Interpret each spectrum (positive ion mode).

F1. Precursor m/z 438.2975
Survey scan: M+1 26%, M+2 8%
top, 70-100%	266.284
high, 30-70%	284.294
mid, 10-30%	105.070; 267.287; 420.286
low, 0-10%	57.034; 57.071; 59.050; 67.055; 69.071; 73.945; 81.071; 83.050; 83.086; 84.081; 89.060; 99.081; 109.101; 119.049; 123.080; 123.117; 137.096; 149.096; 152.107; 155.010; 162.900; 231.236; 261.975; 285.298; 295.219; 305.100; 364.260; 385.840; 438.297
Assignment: Likely formula C21H44NO6P ([M+H]+, ion C21H45NO6P+). Estimated probability 0.93. It comes off at 3.0 min. Energy setting: 30.
Peak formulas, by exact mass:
- 438.297: C21H45NO6P+ (precursor)
- 266.284: C18H36N+
- 119.049: C8H7O+
- 105.070: C8H9+
- 84.081: C5H10N+

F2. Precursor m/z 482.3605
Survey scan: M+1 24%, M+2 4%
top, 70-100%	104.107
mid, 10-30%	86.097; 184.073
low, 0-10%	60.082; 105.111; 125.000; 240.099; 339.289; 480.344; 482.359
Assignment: Lipid LPC O-16:0 (C24H52NO6P, [M+H]+), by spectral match. It comes off at 3.1 min. Energy setting: 30.
Peak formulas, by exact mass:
- 482.359: C24H53NO6P+ (precursor)
- 184.073: C5H15NO4P+
- 125.000: C2H6O4P+
- 104.107: C5H14NO+
- 86.097: C5H12N+
- 60.082: C3H10N+

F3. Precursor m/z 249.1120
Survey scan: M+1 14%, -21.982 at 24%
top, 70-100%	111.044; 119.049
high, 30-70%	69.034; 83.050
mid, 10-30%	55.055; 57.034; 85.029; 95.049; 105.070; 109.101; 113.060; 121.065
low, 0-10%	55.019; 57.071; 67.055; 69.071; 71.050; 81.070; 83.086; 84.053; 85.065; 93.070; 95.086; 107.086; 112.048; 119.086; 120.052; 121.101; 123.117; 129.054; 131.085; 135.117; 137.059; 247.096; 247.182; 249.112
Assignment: Composition C14H17O4+; not identified further. Estimated probability 0.99. It comes off at 3.1 min. Energy setting: 30.
Peak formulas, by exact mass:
- 249.112: C14H17O4+ (precursor)
- 137.059: C8H9O2+
- 135.117: C10H15+
- 129.054: C6H9O3+
- 121.101: C9H13+
- 121.065: C8H9O+
- 119.049: C8H7O+
- 113.060: C6H9O2+
- 111.044: C6H7O2+
- 109.101: C8H13+
- 107.086: C8H11+
- 105.070: C8H9+
- 95.086: C7H11+
- 95.049: C6H7O+
- 85.065: C5H9O+
- 85.029: C4H5O2+
- 83.086: C6H11+
- 83.050: C5H7O+
- 71.050: C4H7O+
- 69.071: C5H9+
- 69.034: C4H5O+
- 67.055: C5H7+
- 57.071: C4H9+
- 57.034: C3H5O+
- 55.055: C4H7+
Structure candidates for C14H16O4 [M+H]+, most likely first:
- Cc1ccc(C2OCC3OC=CC(O)C3O2)cc1 (0.10)
- something else (0.90)

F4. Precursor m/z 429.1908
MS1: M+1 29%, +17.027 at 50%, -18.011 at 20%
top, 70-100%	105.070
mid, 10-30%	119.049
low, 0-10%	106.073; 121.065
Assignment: Best ion formula, uncertain: C24H29O7+. Estimated probability 0.65. It comes off at 3.1 min. Energy setting: 30.
Peak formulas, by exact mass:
- 119.049: C8H7O+
- 105.070: C8H9+

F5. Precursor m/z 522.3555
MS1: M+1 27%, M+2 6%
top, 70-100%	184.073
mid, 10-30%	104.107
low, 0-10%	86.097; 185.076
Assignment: lysophosphatidylcholine; LPC 18:1; C26H52NO7P; [M+H]+. Double-bond position and branching are not determined. It comes off at 3.1 min. Energy setting: 30.
Peak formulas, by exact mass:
- 184.073: C5H15NO4P+
- 104.107: C5H14NO+
- 86.097: C5H12N+

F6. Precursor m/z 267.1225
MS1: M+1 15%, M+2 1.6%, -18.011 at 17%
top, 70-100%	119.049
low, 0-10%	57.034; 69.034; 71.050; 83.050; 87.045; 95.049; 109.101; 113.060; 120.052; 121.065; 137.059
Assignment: Composition C14H19O5+; not identified further. Likely class: Benzene and substituted derivatives. Estimated probability 0.99. It comes off at 3.0 min. Energy setting: 30.
Peak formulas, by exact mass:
- 121.065: C8H9O+
- 119.049: C8H7O+
- 113.060: C6H9O2+

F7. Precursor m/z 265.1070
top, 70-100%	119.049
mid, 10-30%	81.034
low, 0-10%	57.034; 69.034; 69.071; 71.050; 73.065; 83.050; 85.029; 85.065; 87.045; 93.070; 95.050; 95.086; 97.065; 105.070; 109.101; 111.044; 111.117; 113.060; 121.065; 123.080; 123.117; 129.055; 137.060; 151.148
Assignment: Composition C14H17O5+; not identified further. Estimated probability 1.00. It comes off at 3.0 min. Energy setting: 30.
Peak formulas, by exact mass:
- 121.065: C8H9O+
- 119.049: C8H7O+
- 113.060: C6H9O2+
- 109.101: C8H13+
- 95.086: C7H11+
- 95.050: C6H7O+
- 85.029: C4H5O2+
- 81.034: C5H5O+
- 69.071: C5H9+
- 69.034: C4H5O+
- 57.034: C3H5O+

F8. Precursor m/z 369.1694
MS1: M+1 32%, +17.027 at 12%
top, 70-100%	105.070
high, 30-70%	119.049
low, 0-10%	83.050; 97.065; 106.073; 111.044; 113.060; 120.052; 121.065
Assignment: Composition C22H25O5+; not identified further. Estimated probability 0.94. It comes off at 3.1 min. Energy setting: 30.
Peak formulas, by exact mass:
- 119.049: C8H7O+
- 105.070: C8H9+
- 97.065: C6H9O+

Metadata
Species: Cricetulus griseus
MS platform: Thermo Q Exactive Orbitrap
Extract: acidified chloroform/methanol (1:2)
Material: Golgi membrane from CHO cells
Sample metadata: chromatography: Reversed phase; ACQUITY BEH C8 column (2.1 × 100 mm, 1.7 µm); Golgi membrane sample
Project: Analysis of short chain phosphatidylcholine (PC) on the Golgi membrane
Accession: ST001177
